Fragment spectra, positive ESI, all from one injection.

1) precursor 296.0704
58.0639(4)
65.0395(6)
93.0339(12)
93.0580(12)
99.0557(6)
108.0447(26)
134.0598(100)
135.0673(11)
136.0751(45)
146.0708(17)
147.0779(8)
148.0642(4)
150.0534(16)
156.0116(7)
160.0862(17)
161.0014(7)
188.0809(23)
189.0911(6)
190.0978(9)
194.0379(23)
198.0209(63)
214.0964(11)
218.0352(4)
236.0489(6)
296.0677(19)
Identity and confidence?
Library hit: Acetyl-sulfamethoxazole; C12H13N3O4S; [M+H]+; CC(=O)Nc1ccc(S(=O)(=O)Nc2cc(C)on2)cc1. Isomers are not excluded. Belongs to Benzenoids > Benzene and substituted derivatives.
Peak assignments: m/z 93.0339 C6H5O+ | m/z 93.0580 C6H7N+• | m/z 99.0557 C4H7N2O+ (*Nc1cc(C)on1) | m/z 108.0447 C6H6NO+ | m/z 134.0598 C8H8NO+ (*c1ccc(NC(C)=O)cc1) | m/z 135.0673 C8H9NO+• | m/z 136.0751 C8H10NO+ (*c1ccc(NC(C)=O)cc1) | m/z 146.0708 C8H8N3+ | m/z 156.0116 C6H6NO2S+ | m/z 160.0862 C9H10N3+ | m/z 161.0014 C4H5N2O3S+ (*S(=O)(=O)Nc1cc(C)on1) | m/z 188.0809 C10H10N3O+ | m/z 190.0978 C10H12N3O+ | m/z 194.0379 C8H8N3OS+ | m/z 198.0209 C8H8NO3S+ (*S(=O)(=O)c1ccc(NC(C)=O)cc1) | m/z 214.0964 C12H12N3O+ (loss of H2O3S) | m/z 236.0489 C10H10N3O2S+ (loss of C2H4O2) | m/z 296.0677 C12H14N3O4S+ (precursor)

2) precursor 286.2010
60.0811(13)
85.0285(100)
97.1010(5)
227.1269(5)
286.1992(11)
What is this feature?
Composition C15H28NO4+; not identified further. Likely class: Fatty Acyls. Estimated probability 1.00.
Peak assignments: m/z 60.0811 C3H10N+ | m/z 85.0285 C4H5O2+ | m/z 97.1010 C7H13+ | m/z 227.1269 C12H19O4+ (loss of C3H9N) | m/z 286.1992 C15H28NO4+ (precursor)

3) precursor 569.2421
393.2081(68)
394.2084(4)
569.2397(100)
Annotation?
No annotation.

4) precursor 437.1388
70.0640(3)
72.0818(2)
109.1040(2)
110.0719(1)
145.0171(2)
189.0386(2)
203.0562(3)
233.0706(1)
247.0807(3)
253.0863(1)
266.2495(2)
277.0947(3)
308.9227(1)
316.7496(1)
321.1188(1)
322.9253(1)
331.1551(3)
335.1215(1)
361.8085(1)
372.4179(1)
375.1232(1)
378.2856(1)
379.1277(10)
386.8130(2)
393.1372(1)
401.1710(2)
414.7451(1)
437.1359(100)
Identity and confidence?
No confident match or formula.

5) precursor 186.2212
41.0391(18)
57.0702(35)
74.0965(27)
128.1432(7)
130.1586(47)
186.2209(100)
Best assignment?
Tributylamine, C12H27N, [M+H]+, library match (level 2). SMILES C(CCC)N(CCCC)CCCC Regioisomers cannot be ruled out by MS2. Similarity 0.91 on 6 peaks.
Peak assignments: m/z 57.0702 C4H9+ (*CCCC) | m/z 74.0965 C4H12N+ | m/z 128.1432 C8H18N+ (*N(CCCC)CCCC) | m/z 130.1586 C8H20N+ (*N(CCCC)CCCC) | m/z 186.2209 C12H28N+ (precursor)

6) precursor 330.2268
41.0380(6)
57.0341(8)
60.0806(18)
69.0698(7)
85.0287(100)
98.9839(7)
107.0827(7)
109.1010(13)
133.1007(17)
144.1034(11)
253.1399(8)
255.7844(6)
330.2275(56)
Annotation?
[M+H]+ of CAR 10:1;O, C17H31NO5 (rule-based lipid annotation).
Peak assignments: m/z 41.0380 C3H5+ | m/z 57.0341 C3H5O+ | m/z 60.0806 C3H10N+ | m/z 69.0698 C5H9+ | m/z 85.0287 C4H5O2+ | m/z 109.1010 C8H13+ | m/z 133.1007 C10H13+ | m/z 330.2275 C17H32NO5+ (precursor)

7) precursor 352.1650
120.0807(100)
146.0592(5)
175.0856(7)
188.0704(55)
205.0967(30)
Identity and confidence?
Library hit: H-phe-trp-oh; C20H21N3O3; [M+H]+; NC(Cc1ccccc1)C(=O)NC(Cc1c[nH]c2ccccc12)C(=O)O. A positional isomer or stereoisomer could give the same spectrum. (Organic acids and derivatives > Carboxylic acids and derivatives).
Peak assignments: m/z 120.0807 C8H10N+ phenylalanine immonium | m/z 146.0592 C9H8NO+ | m/z 175.0856 C10H11N2O+ | m/z 188.0704 C11H10NO2+ (*C(Cc1c[nH]c2ccccc12)C(=O)O) | m/z 205.0967 C11H13N2O2+ (*NC(Cc1c[nH]c2ccccc12)C(=O)O)

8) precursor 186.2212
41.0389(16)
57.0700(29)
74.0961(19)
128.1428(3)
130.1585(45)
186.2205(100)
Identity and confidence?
Neutral formula C12H27N ([M+H]+); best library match Tributylamine, SMILES CCCCN(CCCC)CCCC. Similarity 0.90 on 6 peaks.
Peak assignments: m/z 57.0700 C4H9+ (*CCCC) | m/z 74.0961 C4H12N+ | m/z 128.1428 C8H18N+ (*N(CCCC)CCCC) | m/z 130.1585 C8H20N+ (*N(CCCC)CCCC) | m/z 186.2205 C12H28N+ (precursor)

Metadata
Organism: Homo sapiens
MS platform: 6545 Q-TOF LC/MS
Dataset: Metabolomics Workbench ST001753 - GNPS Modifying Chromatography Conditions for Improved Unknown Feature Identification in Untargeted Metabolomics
